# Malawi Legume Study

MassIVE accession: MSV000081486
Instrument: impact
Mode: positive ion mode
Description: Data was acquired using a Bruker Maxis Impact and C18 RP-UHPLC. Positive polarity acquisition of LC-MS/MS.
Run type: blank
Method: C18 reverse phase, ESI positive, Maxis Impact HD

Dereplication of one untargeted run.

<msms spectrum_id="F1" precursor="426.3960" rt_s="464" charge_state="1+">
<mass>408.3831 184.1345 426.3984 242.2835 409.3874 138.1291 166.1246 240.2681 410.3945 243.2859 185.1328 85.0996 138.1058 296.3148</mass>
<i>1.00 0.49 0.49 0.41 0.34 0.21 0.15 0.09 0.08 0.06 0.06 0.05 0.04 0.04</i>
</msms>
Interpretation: Ion C26H52NO3+, likely [M+H]+ of C26H51NO3; structure open. Likely class: Fatty Acyls. Estimated probability 0.97.
Assigned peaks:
- 138.1291 C9H16N+
- 184.1345 C10H18NO2+
- 185.1328 C14H17+
- 240.2681 C16H34N+ loss of C10H18O3
- 242.2835 C16H36N+ loss of C10H16O3
- 408.3831 C26H50NO2+ loss of H2O
- 426.3984 C26H52NO3+ (precursor)
Possible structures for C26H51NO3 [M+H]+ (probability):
- 0.18 CCCCCCCCCCCCCCCCNC(=O)CCCCCCCCC(=O)O (in silico)
- 0.82 not listed

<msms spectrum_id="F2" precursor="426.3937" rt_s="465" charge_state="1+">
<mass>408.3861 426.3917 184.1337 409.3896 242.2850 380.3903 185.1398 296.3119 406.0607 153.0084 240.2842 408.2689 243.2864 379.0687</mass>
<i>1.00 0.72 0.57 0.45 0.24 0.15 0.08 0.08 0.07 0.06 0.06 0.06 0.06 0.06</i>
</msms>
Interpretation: Ion C26H52NO3+, likely [M+H]+ of C26H51NO3; structure open. Likely class: Fatty Acyls. Estimated probability 0.93.
Assigned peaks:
- 184.1337 C10H18NO2+
- 242.2850 C16H36N+ loss of C10H16O3
- 380.3903 C25H50NO+ loss of CH2O2
- 408.3861 C26H50NO2+ loss of H2O
- 426.3917 C26H52NO3+ (precursor)
Possible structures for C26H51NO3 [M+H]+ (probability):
- 0.18 CCCCCCCCCCCCCCCCNC(=O)CCCCCCCCC(=O)O (in silico)
- 0.82 not listed

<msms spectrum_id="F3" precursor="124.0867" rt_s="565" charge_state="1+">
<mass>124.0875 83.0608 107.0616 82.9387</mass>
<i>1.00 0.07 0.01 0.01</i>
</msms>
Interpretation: Composition C6H10N3+; not identified further. Estimated probability 1.00.
Assigned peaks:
- 83.0608 C4H7N2+ loss of C2H3N
- 107.0616 C6H7N2+ loss of NH3
- 124.0875 C6H10N3+ (precursor)

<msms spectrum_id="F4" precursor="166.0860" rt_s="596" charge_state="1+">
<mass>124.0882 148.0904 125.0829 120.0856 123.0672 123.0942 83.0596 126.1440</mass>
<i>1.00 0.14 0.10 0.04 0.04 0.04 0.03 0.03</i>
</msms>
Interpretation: Composition C9H12NO2+; not identified further. Estimated probability 0.99.

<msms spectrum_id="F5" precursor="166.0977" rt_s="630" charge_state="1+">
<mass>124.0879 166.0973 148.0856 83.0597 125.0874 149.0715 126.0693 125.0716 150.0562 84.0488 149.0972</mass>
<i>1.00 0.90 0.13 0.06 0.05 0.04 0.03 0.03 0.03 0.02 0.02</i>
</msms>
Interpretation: Ion C8H12N3O+, likely [M+H]+ of C8H11N3O; structure open. Likely class: Organonitrogen compounds. Estimated probability 0.98.
Assigned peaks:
- 83.0597 C4H7N2+ loss of C4H5NO
- 124.0879 C6H10N3+ loss of C2H2O
- 166.0973 C8H12N3O+ (precursor)
Possible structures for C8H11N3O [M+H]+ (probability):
- 0.05 N-(4,6-dimethylpyrimidin-2-yl)acetamide, CC(=O)Nc1nc(C)cc(C)n1
- 0.05 N-(2,5-dimethylpyrimidin-4-yl)acetamide, CC(=O)Nc1nc(C)ncc1C (in silico)
- 0.90 not listed
